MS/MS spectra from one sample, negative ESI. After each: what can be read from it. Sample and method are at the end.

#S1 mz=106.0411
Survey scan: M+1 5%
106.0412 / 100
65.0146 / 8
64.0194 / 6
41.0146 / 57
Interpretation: Likely formula C5H5N3 ([M-H]-, ion C5H4N3-). RT 19.4 min. Energy setting: 77.
Ranked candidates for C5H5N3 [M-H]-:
  5-ethynyl-1H-imidazol-2-amine, C#Cc1cnc(N)[nH]1 10%
  CC(CC#N)=NC#N (in silico) 4%
  something else 86%
Peak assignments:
  64.0194 C4H2N- loss of CH2N2
  65.0146 C3HN2- loss of C2H3N
  106.0412 C5H4N3- (precursor)

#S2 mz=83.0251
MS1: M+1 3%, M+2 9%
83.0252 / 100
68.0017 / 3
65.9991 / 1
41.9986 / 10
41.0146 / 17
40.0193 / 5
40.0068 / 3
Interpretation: The ion is C3H3N2O-. RT 19.4 min. Energy setting: 77.
Peak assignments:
  40.0193 C2H2N- loss of HNCO
  41.9986 CNO- loss of C2H3N
  65.9991 C3NO- loss of NH3
  68.0017 C2N2O-•
  83.0252 C3H3N2O- (precursor)

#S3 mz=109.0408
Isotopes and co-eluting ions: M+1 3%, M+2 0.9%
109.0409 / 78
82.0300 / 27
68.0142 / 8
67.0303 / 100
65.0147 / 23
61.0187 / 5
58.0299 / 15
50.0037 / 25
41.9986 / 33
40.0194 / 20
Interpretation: Likely formula C5H6N2O ([M-H]-, ion C5H5N2O-). RT 19.4 min. Energy setting: 77.
Ranked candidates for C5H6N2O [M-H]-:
  N-[(Z)-2-cyanoethenyl]acetamide, CC(=O)NC=CC#N 30%
  N-(1-cyanoethenyl)acetamide, C=C(C#N)NC(C)=O 8%
  something else 62%
Peak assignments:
  40.0194 C2H2N- loss of C3H3NO
  41.9986 CNO- loss of C4H5N
  50.0037 C3N- loss of C2H5NO
  65.0147 C3HN2- loss of C2H4O
  67.0303 C3H3N2- loss of C2H2O
  68.0142 C3H2NO- loss of C2H3N
  82.0300 C4H4NO- loss of HCN
  109.0409 C5H5N2O- (precursor)

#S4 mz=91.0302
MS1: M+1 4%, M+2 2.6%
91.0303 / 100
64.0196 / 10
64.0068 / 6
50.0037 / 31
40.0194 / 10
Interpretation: The ion is C5H3N2-. RT 19.4 min. Energy setting: 77.
Peak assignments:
  50.0037 C3N- loss of C2H3N
  64.0068 C3N2-•
  64.0196 C4H2N- loss of HCN
  91.0303 C5H3N2- (precursor)

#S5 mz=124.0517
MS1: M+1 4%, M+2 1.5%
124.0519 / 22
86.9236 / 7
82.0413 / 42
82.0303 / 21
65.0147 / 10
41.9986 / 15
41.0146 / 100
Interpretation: The ion is C5H6N3O-. RT 19.4 min. Energy setting: 77.
Peak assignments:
  41.9986 CNO- loss of C4H6N2
  65.0147 C3HN2- loss of C2H5NO
  82.0303 C4H4NO- loss of CH2N2
  82.0413 C3H4N3- loss of C2H2O
  124.0519 C5H6N3O- (precursor)

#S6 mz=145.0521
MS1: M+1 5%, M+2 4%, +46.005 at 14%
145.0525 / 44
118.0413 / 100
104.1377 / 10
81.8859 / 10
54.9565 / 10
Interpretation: Likely formula C7H6N4 ([M-H]-, ion C7H5N4-). RT 19.4 min. Energy setting: 77.
Peak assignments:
  118.0413 C6H4N3- loss of HCN
  145.0525 C7H5N4- (precursor)

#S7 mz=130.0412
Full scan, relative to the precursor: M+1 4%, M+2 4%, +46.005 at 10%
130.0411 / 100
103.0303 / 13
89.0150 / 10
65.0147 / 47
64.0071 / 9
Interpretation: Likely formula C7H5N3 ([M-H]-, ion C7H4N3-). RT 19.4 min. Energy setting: 77.
Ranked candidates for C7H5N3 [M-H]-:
  (4-iminocyclohexa-2,5-dien-1-ylidene)cyanamide, N#CN=C1C=CC(=N)C=C1 9%
  2-methylprop-1-ene-1,1,3-tricarbonitrile, CC(CC#N)=C(C#N)C#N 9%
  Cc1[nH]c(C#N)cc1C#N (in silico) 4%
  something else 78%
Peak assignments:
  64.0071 C3N2-•
  65.0147 C3HN2- loss of C4H3N
  130.0411 C7H4N3- (precursor)

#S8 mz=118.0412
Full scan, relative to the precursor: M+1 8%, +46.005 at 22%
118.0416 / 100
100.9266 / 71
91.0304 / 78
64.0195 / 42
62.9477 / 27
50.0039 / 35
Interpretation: Likely formula C6H5N3 ([M-H]-, ion C6H4N3-). RT 19.4 min. Energy setting: 77.
Ranked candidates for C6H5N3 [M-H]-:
  1H-imidazo[4,5-b]pyridine, c1cnc2nc[nH]c2c1 12%
  something else 88%
Peak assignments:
  50.0039 C3N- loss of C3H4N2
  64.0195 C4H2N- loss of C2H2N2
  91.0304 C5H3N2- loss of HCN
  118.0416 C6H4N3- (precursor)

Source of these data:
Mass spectrometer: Thermo Orbitrap Exploris 240
Run type: pooled QC
This injection: material: Bacterial cells
Data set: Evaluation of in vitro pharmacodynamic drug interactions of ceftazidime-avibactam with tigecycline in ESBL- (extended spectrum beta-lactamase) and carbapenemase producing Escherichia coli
